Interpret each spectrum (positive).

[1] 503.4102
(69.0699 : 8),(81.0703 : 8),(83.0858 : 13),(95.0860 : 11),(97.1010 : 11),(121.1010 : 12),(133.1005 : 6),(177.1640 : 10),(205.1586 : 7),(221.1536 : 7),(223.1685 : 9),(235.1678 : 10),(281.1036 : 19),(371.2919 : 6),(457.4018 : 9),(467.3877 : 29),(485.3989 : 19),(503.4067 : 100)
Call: The ion is C32H55O4+.
Peak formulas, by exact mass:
  69.0699 C5H9+
  81.0703 C6H9+
  83.0858 C6H11+
  95.0860 C7H11+
  97.1010 C7H13+
  121.1010 C9H13+
  133.1005 C10H13+
  177.1640 C13H21+
  205.1586 C14H21O+
  221.1536 C14H21O2+
  223.1685 C14H23O2+
  457.4018 C31H53O2+ (CH2O2 lost)
  467.3877 C32H51O2+ (2 H2O lost)
  485.3989 C32H53O3+ (H2O lost)
  503.4067 precursor

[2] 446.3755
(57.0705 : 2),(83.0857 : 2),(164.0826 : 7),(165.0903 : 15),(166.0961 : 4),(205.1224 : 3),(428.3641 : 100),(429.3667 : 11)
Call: Formula C27H47N3O2 ([M+H]+), rings plus double bonds: 6. No structure assigned.
Peak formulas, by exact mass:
  165.0903 C10H13O2+
  428.3641 C27H46N3O+ (H2O lost)

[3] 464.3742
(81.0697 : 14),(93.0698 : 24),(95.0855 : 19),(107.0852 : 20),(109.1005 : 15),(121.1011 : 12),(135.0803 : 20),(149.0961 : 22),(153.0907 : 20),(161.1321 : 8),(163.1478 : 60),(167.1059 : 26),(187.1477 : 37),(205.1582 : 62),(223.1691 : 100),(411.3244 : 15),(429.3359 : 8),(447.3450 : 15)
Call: Tentative composition C28H50NO4+.
Peak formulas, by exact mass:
  81.0697 C6H9+
  93.0698 C7H9+
  95.0855 C7H11+
  107.0852 C8H11+
  109.1005 C8H13+
  121.1011 C9H13+
  135.0803 C9H11O+
  149.0961 C10H13O+
  153.0907 C9H13O2+
  161.1321 C12H17+
  163.1478 C12H19+
  167.1059 C10H15O2+
  187.1477 C14H19+
  205.1582 C14H21O+
  223.1691 C14H23O2+
  411.3244 C28H43O2+ (2 H2O + NH3 lost)
  429.3359 C28H45O3+ (H2O + NH3 lost)
  447.3450 C28H47O4+ (NH3 lost)

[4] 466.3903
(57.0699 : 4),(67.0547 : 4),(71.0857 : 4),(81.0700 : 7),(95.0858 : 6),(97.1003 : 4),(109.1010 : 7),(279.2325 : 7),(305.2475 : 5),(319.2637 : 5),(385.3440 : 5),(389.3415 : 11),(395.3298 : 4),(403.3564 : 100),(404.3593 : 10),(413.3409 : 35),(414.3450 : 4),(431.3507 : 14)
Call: The ion is C28H52NO4+.
Peak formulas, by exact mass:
  57.0699 C4H9+
  81.0700 C6H9+
  95.0858 C7H11+
  97.1003 C7H13+
  109.1010 C8H13+
  279.2325 C18H31O2+
  305.2475 C20H33O2+
  319.2637 C21H35O2+
  389.3415 C26H45O2+ (C2H7NO2 lost)
  403.3564 C27H47O2+ (CH5NO2 lost)
  413.3409 C28H45O2+ (2 H2O + NH3 lost)
  431.3507 C28H47O3+ (H2O + NH3 lost)

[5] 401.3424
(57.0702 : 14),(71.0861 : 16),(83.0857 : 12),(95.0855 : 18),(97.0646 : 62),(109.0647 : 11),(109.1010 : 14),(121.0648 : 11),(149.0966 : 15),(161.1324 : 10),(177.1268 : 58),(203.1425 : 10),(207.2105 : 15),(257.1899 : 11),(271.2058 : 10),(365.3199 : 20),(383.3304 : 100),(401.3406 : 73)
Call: Tentative: 7-alpha-hydroxy-4-cholesten-3-one (C27H44O2, [M+H]+), CC(CCCC(C)C)C1CCC2C3C(O)CC4=CC(=O)CCC4(C)C3CCC12C, or a close isomer. Ambiguous: 7alpha-Hydroxy-4-cholesten-3-one (CC(C)CCCC(C)C1CCC2C3C(O)C=C4CC(=O)CCC4(C)C3CCC12C) fits too. Compound class: Lipids and lipid-like molecules > Steroids and steroid derivatives.
Peak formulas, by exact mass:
  71.0861 C5H11+
  83.0857 C6H11+
  95.0855 C7H11+
  97.0646 C6H9O+
  109.1010 C8H13+
  121.0648 C8H9O+
  149.0966 C10H13O+
  177.1268 C12H17O+
  203.1425 C14H19O+
  207.2105 C15H27+
  257.1899 C18H25O+
  271.2058 C19H27O+
  365.3199 C27H41+ (2 H2O lost)
  383.3304 C27H43O+ (H2O lost)
  401.3406 precursor

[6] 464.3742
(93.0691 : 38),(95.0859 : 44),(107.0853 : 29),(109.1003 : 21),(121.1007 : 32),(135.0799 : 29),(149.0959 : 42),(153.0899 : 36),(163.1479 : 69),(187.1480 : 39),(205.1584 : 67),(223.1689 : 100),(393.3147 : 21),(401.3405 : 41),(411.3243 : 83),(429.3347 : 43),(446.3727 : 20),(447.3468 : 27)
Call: Tentative composition C28H50NO4+.
Peak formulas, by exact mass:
  93.0691 C7H9+
  95.0859 C7H11+
  107.0853 C8H11+
  109.1003 C8H13+
  121.1007 C9H13+
  135.0799 C9H11O+
  149.0959 C10H13O+
  153.0899 C9H13O2+
  163.1479 C12H19+
  187.1480 C14H19+
  205.1584 C14H21O+
  223.1689 C14H23O2+
  393.3147 C28H41O+ (H9NO3 lost)
  401.3405 C27H45O2+ (CH5NO2 lost)
  411.3243 C28H43O2+ (2 H2O + NH3 lost)
  429.3347 C28H45O3+ (H2O + NH3 lost)
  447.3468 C28H47O4+ (NH3 lost)

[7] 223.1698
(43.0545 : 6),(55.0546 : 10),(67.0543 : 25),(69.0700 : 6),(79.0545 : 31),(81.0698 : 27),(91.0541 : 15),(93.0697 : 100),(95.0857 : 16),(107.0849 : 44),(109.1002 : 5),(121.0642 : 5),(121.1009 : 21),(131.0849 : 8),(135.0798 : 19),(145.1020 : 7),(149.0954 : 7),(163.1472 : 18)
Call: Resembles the [M+H]+ spectrum of FA 18:4 (m/z 277.2162); the precursor differs by -C4H6. That gives C14H22O2 ([M+H]+). The formula is firmer than the structure.
Peak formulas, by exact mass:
  43.0545 C3H7+
  55.0546 C4H7+
  67.0543 C5H7+
  69.0700 C5H9+
  79.0545 C6H7+
  81.0698 C6H9+
  91.0541 C7H7+
  93.0697 C7H9+
  95.0857 C7H11+
  107.0849 C8H11+
  109.1002 C8H13+
  121.1009 C9H13+
  135.0798 C9H11O+ (C5H12O lost)
  149.0954 C10H13O+ (C4H10O lost)
  163.1472 C12H19+ (C2H4O2 lost)

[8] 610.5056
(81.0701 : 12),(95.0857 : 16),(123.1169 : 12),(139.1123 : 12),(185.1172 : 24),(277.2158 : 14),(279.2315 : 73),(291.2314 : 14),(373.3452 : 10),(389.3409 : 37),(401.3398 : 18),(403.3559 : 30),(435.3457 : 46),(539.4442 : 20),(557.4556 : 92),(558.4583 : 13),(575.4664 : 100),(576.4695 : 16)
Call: Likely formula C36H64O6 ([M+NH4]+, ion C36H68NO6+).
Peak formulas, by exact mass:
  81.0701 C6H9+
  95.0857 C7H11+
  123.1169 C9H15+
  139.1123 C9H15O+
  185.1172 C10H17O3+
  277.2158 C18H29O2+
  279.2315 C18H31O2+
  291.2314 C19H31O2+
  373.3452 C26H45O+
  389.3409 C26H45O2+
  403.3559 C27H47O2+
  435.3457 C27H47O4+
  539.4442 C36H59O3+ (H9NO3 lost)
  557.4556 C36H61O4+ (2 H2O + NH3 lost)
  575.4664 C36H63O5+ (H2O + NH3 lost)

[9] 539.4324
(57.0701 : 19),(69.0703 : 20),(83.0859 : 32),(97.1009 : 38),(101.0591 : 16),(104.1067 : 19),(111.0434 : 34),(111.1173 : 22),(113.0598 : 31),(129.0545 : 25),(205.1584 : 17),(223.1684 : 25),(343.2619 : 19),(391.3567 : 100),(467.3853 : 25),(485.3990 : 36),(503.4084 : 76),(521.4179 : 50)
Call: Tentative composition C32H59O6+.
Peak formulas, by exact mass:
  57.0701 C4H9+
  69.0703 C5H9+
  83.0859 C6H11+
  97.1009 C7H13+
  101.0591 C5H9O2+
  111.0434 C6H7O2+
  111.1173 C8H15+
  113.0598 C6H9O2+
  129.0545 C6H9O3+
  205.1584 C14H21O+
  223.1684 C14H23O2+
  391.3567 C26H47O2+
  485.3990 C32H53O3+ (3 H2O lost)
  503.4084 C32H55O4+ (2 H2O lost)
  521.4179 C32H57O5+ (H2O lost)

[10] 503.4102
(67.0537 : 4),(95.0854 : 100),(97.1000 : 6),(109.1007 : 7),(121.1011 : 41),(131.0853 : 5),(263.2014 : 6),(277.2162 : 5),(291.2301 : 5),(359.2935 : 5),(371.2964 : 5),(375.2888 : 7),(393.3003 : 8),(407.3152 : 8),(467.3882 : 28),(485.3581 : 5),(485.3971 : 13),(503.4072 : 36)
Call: The ion is C32H55O4+.
Peak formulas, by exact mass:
  67.0537 C5H7+
  95.0854 C7H11+
  109.1007 C8H13+
  121.1011 C9H13+
  131.0853 C10H11+
  277.2162 C18H29O2+
  359.2935 C24H39O2+
  375.2888 C24H39O3+
  393.3003 C24H41O4+
  407.3152 C25H43O4+ (C7H12 lost)
  467.3882 C32H51O2+ (2 H2O lost)
  485.3971 C32H53O3+ (H2O lost)
  503.4072 precursor

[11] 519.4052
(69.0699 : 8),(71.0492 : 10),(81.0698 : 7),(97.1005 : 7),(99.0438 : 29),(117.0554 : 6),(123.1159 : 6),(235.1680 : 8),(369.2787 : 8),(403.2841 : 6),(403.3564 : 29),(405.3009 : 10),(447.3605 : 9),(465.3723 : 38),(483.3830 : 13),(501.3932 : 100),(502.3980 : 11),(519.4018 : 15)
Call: The ion is C32H55O5+.
Peak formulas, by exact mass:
  69.0699 C5H9+
  71.0492 C4H7O+
  81.0698 C6H9+
  97.1005 C7H13+
  99.0438 C5H7O2+
  117.0554 C5H9O3+
  123.1159 C9H15+
  235.1680 C15H23O2+
  403.2841 C25H39O4+
  403.3564 C27H47O2+
  405.3009 C25H41O4+
  447.3605 C32H47O+ (H8O4 lost)
  465.3723 C32H49O2+ (3 H2O lost)
  483.3830 C32H51O3+ (2 H2O lost)
  501.3932 C32H53O4+ (H2O lost)
  519.4018 precursor

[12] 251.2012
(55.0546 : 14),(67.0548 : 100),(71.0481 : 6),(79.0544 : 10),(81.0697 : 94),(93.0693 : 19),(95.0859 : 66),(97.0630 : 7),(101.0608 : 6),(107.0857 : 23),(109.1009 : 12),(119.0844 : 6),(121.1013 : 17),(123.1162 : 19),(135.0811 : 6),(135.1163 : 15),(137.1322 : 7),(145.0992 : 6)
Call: The ion is C16H27O2+. Likely class: Fatty Acyls.
Peak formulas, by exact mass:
  55.0546 C4H7+
  67.0548 C5H7+
  71.0481 C4H7O+
  79.0544 C6H7+
  81.0697 C6H9+
  93.0693 C7H9+
  95.0859 C7H11+
  107.0857 C8H11+
  109.1009 C8H13+
  119.0844 C9H11+
  121.1013 C9H13+
  123.1162 C9H15+
  135.0811 C9H11O+
  135.1163 C10H15+
  137.1322 C10H17+

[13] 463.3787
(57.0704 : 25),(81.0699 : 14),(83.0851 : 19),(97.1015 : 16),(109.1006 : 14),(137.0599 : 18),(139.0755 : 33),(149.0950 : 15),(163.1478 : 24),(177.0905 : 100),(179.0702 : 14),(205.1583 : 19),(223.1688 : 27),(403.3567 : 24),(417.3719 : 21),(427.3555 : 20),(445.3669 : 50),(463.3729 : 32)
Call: The ion is C29H51O4+.
Peak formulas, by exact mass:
  57.0704 C4H9+
  81.0699 C6H9+
  83.0851 C6H11+
  97.1015 C7H13+
  109.1006 C8H13+
  137.0599 C8H9O2+
  139.0755 C8H11O2+
  149.0950 C10H13O+
  163.1478 C12H19+
  177.0905 C11H13O2+
  179.0702 C10H11O3+
  205.1583 C14H21O+
  223.1688 C14H23O2+
  403.3567 C27H47O2+ (C2H4O2 lost)
  417.3719 C28H49O2+ (CH2O2 lost)
  427.3555 C29H47O2+ (2 H2O lost)
  445.3669 C29H49O3+ (H2O lost)
  463.3729 precursor

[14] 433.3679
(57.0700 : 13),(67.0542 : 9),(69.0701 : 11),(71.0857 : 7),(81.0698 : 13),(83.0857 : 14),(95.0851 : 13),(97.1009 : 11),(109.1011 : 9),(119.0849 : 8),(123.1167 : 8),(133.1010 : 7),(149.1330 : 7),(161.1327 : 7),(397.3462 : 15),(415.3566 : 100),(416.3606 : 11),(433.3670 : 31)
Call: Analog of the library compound (C=C(C)C1CCC2(C)C(CCC3C4(C)CCC(C)(C)C(O)C4CCC32C)C1(C)CCC(=O)O); mass difference -26.0157, -C2H2. That gives C28H48O3 ([M+H]+). The formula is firmer than the structure.
Peak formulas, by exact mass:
  57.0700 C4H9+
  67.0542 C5H7+
  69.0701 C5H9+
  81.0698 C6H9+
  83.0857 C6H11+
  95.0851 C7H11+
  97.1009 C7H13+
  109.1011 C8H13+
  119.0849 C9H11+
  123.1167 C9H15+
  133.1010 C10H13+
  397.3462 C28H45O+ (2 H2O lost)
  415.3566 C28H47O2+ (H2O lost)
  433.3670 precursor

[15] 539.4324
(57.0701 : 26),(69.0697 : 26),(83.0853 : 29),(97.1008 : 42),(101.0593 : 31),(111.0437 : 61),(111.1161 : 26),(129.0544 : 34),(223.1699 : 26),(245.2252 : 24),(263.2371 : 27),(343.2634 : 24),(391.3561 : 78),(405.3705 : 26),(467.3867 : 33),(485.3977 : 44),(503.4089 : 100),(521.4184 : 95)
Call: Tentative composition C32H59O6+.
Peak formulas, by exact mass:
  57.0701 C4H9+
  69.0697 C5H9+
  83.0853 C6H11+
  97.1008 C7H13+
  101.0593 C5H9O2+
  111.0437 C6H7O2+
  111.1161 C8H15+
  129.0544 C6H9O3+
  223.1699 C14H23O2+
  245.2252 C18H29+
  263.2371 C18H31O+
  391.3561 C26H47O2+
  467.3867 C32H51O2+ (H8O4 lost)
  485.3977 C32H53O3+ (3 H2O lost)
  503.4089 C32H55O4+ (2 H2O lost)
  521.4184 C32H57O5+ (H2O lost)

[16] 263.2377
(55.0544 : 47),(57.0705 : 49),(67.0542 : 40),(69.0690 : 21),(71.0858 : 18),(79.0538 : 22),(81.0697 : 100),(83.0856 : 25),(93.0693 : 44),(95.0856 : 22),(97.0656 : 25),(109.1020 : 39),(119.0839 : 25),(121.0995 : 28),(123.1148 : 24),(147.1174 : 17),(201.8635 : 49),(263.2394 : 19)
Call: The ion is C18H31O+.
Peak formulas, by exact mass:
  55.0544 C4H7+
  57.0705 C4H9+
  67.0542 C5H7+
  69.0690 C5H9+
  71.0858 C5H11+
  79.0538 C6H7+
  81.0697 C6H9+
  83.0856 C6H11+
  93.0693 C7H9+
  95.0856 C7H11+
  97.0656 C6H9O+
  109.1020 C8H13+
  147.1174 C11H15+
  263.2394 precursor

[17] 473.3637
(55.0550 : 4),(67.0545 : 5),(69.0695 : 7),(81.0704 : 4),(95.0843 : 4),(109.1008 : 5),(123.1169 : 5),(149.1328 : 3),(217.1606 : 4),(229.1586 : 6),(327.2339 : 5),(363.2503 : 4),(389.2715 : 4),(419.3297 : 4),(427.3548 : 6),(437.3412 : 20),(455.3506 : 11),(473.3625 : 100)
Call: The ion is C30H49O4+.
Peak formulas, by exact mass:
  55.0550 C4H7+
  67.0545 C5H7+
  69.0695 C5H9+
  81.0704 C6H9+
  109.1008 C8H13+
  123.1169 C9H15+
  149.1328 C11H17+
  229.1586 C16H21O+
  419.3297 C30H43O+ (3 H2O lost)
  427.3548 C29H47O2+ (CH2O2 lost)
  437.3412 C30H45O2+ (2 H2O lost)
  455.3506 C30H47O3+ (H2O lost)
  473.3625 precursor

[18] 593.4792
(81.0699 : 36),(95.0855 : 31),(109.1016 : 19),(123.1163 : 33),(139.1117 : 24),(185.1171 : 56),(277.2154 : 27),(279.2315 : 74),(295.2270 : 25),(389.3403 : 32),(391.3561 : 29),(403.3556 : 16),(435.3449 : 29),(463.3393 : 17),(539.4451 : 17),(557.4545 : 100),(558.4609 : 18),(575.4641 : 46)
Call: The ion is C36H65O6+. Likely class: Fatty Acyls.
Peak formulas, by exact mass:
  81.0699 C6H9+
  95.0855 C7H11+
  109.1016 C8H13+
  123.1163 C9H15+
  139.1117 C9H15O+
  185.1171 C10H17O3+
  277.2154 C18H29O2+
  279.2315 C18H31O2+
  295.2270 C18H31O3+
  389.3403 C26H45O2+
  391.3561 C26H47O2+
  403.3556 C27H47O2+
  435.3449 C27H47O4+
  539.4451 C36H59O3+ (3 H2O lost)
  557.4545 C36H61O4+ (2 H2O lost)
  575.4641 C36H63O5+ (H2O lost)

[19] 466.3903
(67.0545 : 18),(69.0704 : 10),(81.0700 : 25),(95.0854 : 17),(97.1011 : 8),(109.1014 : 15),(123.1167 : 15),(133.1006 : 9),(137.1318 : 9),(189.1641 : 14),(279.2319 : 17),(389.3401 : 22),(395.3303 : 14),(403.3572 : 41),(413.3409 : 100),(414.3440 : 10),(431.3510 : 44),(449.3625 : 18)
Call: The ion is C28H52NO4+.
Peak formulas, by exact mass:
  67.0545 C5H7+
  69.0704 C5H9+
  81.0700 C6H9+
  95.0854 C7H11+
  97.1011 C7H13+
  109.1014 C8H13+
  123.1167 C9H15+
  133.1006 C10H13+
  137.1318 C10H17+
  189.1641 C14H21+
  279.2319 C18H31O2+
  389.3401 C26H45O2+ (C2H7NO2 lost)
  395.3303 C28H43O+ (H9NO3 lost)
  403.3572 C27H47O2+ (CH5NO2 lost)
  413.3409 C28H45O2+ (2 H2O + NH3 lost)
  431.3510 C28H47O3+ (H2O + NH3 lost)
  449.3625 C28H49O4+ (NH3 lost)

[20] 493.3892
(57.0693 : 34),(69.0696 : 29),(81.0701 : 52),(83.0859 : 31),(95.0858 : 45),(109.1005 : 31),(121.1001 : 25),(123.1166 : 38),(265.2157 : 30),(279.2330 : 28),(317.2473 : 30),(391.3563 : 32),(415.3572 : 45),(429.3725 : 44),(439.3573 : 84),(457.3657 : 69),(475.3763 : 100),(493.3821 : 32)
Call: Tentative composition C30H53O5+.
Peak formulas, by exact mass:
  57.0693 C4H9+
  69.0696 C5H9+
  81.0701 C6H9+
  83.0859 C6H11+
  95.0858 C7H11+
  109.1005 C8H13+
  121.1001 C9H13+
  123.1166 C9H15+
  265.2157 C17H29O2+
  317.2473 C21H33O2+
  391.3563 C26H47O2+
  415.3572 C28H47O2+ (C2H6O3 lost)
  429.3725 C29H49O2+ (CH2O2 + H2O lost)
  439.3573 C30H47O2+ (3 H2O lost)
  457.3657 C30H49O3+ (2 H2O lost)
  475.3763 C30H51O4+ (H2O lost)

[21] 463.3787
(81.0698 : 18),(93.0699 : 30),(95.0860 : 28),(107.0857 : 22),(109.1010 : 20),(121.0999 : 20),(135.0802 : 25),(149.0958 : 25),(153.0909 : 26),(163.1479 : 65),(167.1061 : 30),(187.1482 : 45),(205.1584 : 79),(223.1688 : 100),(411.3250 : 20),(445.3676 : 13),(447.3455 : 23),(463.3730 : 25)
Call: Tentative composition C29H51O4+.
Peak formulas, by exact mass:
  81.0698 C6H9+
  93.0699 C7H9+
  95.0860 C7H11+
  107.0857 C8H11+
  109.1010 C8H13+
  135.0802 C9H11O+
  149.0958 C10H13O+
  153.0909 C9H13O2+
  163.1479 C12H19+
  167.1061 C10H15O2+
  187.1482 C14H19+
  205.1584 C14H21O+
  223.1688 C14H23O2+
  411.3250 C28H43O2+ (CH8O2 lost)
  445.3676 C29H49O3+ (H2O lost)
  447.3455 C28H47O4+ (CH4 lost)
  463.3730 precursor

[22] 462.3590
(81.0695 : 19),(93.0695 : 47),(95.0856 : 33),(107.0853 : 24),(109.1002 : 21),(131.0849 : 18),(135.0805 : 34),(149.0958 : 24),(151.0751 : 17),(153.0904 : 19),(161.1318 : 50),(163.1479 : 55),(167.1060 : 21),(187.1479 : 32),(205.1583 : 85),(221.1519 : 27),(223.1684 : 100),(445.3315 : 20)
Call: Tentative composition C28H48NO4+.
Peak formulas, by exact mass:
  81.0695 C6H9+
  93.0695 C7H9+
  95.0856 C7H11+
  107.0853 C8H11+
  109.1002 C8H13+
  131.0849 C10H11+
  135.0805 C9H11O+
  149.0958 C10H13O+
  151.0751 C9H11O2+
  153.0904 C9H13O2+
  161.1318 C12H17+
  163.1479 C12H19+
  167.1060 C10H15O2+
  187.1479 C14H19+
  205.1583 C14H21O+
  223.1684 C14H23O2+
  445.3315 C28H45O4+ (NH3 lost)

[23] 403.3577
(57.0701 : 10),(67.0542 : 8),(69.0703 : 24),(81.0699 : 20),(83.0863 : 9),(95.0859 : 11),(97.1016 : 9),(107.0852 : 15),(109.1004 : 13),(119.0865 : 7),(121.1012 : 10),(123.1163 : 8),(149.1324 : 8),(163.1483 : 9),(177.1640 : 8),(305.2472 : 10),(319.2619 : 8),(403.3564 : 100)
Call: The ion is C27H47O2+.
Peak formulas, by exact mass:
  57.0701 C4H9+
  67.0542 C5H7+
  69.0703 C5H9+
  81.0699 C6H9+
  83.0863 C6H11+
  95.0859 C7H11+
  97.1016 C7H13+
  107.0852 C8H11+
  109.1004 C8H13+
  121.1012 C9H13+
  123.1163 C9H15+
  149.1324 C11H17+
  163.1483 C12H19+
  177.1640 C13H21+
  305.2472 C20H33O2+ (C7H14 lost)
  319.2619 C21H35O2+ (C6H12 lost)
  403.3564 precursor

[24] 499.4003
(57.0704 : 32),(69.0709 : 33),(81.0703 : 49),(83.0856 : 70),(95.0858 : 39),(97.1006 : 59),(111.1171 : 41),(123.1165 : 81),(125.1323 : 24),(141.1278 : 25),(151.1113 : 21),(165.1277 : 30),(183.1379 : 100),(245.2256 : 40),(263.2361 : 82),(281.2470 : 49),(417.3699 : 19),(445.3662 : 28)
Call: Likely formula C29H54O6 ([M+H]+, ion C29H55O6+).
Peak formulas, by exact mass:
  57.0704 C4H9+
  81.0703 C6H9+
  83.0856 C6H11+
  95.0858 C7H11+
  97.1006 C7H13+
  111.1171 C8H15+
  123.1165 C9H15+
  125.1323 C9H17+
  141.1278 C9H17O+
  151.1113 C10H15O+
  165.1277 C11H17O+
  183.1379 C11H19O2+
  245.2256 C18H29+
  263.2361 C18H31O+
  281.2470 C18H33O2+
  445.3662 C29H49O3+ (3 H2O lost)

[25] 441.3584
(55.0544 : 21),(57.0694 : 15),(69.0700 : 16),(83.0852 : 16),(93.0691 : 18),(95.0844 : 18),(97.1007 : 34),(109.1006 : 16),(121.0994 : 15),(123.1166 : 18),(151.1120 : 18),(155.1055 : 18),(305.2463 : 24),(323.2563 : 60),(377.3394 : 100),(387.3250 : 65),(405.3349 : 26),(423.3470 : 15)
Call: Likely formula C26H48O5 ([M+H]+, ion C26H49O5+). Likely class: Fatty Acyls.
Peak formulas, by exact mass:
  55.0544 C4H7+
  57.0694 C4H9+
  69.0700 C5H9+
  83.0852 C6H11+
  93.0691 C7H9+
  95.0844 C7H11+
  97.1007 C7H13+
  109.1006 C8H13+
  123.1166 C9H15+
  151.1120 C10H15O+
  155.1055 C9H15O2+
  377.3394 C25H45O2+ (CH2O2 + H2O lost)
  387.3250 C26H43O2+ (3 H2O lost)
  405.3349 C26H45O3+ (2 H2O lost)
  423.3470 C26H47O4+ (H2O lost)

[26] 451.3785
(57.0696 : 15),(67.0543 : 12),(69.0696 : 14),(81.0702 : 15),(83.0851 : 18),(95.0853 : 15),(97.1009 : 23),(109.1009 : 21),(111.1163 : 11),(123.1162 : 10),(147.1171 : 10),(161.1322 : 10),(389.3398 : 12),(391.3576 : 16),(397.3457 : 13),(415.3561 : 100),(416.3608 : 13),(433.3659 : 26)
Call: Tentative composition C28H51O4+.
Peak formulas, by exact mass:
  57.0696 C4H9+
  67.0543 C5H7+
  69.0696 C5H9+
  81.0702 C6H9+
  83.0851 C6H11+
  95.0853 C7H11+
  97.1009 C7H13+
  109.1009 C8H13+
  111.1163 C8H15+
  123.1162 C9H15+
  147.1171 C11H15+
  161.1322 C12H17+
  389.3398 C26H45O2+ (C2H6O2 lost)
  391.3576 C26H47O2+ (C2H4O2 lost)
  397.3457 C28H45O+ (3 H2O lost)
  415.3561 C28H47O2+ (2 H2O lost)
  433.3659 C28H49O3+ (H2O lost)

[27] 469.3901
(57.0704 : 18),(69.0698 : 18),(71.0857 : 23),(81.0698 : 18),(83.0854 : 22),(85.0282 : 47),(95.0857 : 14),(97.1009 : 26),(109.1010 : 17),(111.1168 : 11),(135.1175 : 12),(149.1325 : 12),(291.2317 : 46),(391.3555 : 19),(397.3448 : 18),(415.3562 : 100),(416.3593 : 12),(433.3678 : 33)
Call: The ion is C28H53O5+. Another ion of the same compound would help confirm this.
Peak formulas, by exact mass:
  57.0704 C4H9+
  69.0698 C5H9+
  71.0857 C5H11+
  81.0698 C6H9+
  83.0854 C6H11+
  85.0282 C4H5O2+
  95.0857 C7H11+
  97.1009 C7H13+
  109.1010 C8H13+
  111.1168 C8H15+
  135.1175 C10H15+
  149.1325 C11H17+
  391.3555 C26H47O2+ (C2H6O3 lost)
  397.3448 C28H45O+ (H8O4 lost)
  415.3562 C28H47O2+ (3 H2O lost)
  433.3678 C28H49O3+ (2 H2O lost)

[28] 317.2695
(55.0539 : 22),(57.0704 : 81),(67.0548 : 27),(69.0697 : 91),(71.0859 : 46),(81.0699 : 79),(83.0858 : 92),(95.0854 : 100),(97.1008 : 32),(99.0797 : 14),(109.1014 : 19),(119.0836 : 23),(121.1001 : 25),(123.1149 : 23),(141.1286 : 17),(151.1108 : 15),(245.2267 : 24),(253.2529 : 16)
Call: C18H36O4, [M+H]+: 9,10-Dihydroxystearic acid or an isomer (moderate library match). CCCCCCCCC(O)C(O)CCCCCCCC(=O)O The spectrum does not place double bonds or branches. Class: Lipids and lipid-like molecules / Fatty Acyls. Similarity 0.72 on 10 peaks.
Peak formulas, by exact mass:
  55.0539 C4H7+
  57.0704 C4H9+
  67.0548 C5H7+
  69.0697 C5H9+
  71.0859 C5H11+
  81.0699 C6H9+
  83.0858 C6H11+
  95.0854 C7H11+
  97.1008 C7H13+
  109.1014 C8H13+

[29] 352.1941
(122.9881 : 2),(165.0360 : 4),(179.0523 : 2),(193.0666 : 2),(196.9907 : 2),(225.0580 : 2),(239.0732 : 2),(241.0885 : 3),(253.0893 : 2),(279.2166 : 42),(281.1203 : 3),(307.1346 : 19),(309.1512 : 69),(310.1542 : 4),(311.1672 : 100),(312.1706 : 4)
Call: No confident match or formula.

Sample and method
Species: Homo sapiens
MS platform: 6545 Q-TOF LC/MS
Dose: 20 uL injection
Data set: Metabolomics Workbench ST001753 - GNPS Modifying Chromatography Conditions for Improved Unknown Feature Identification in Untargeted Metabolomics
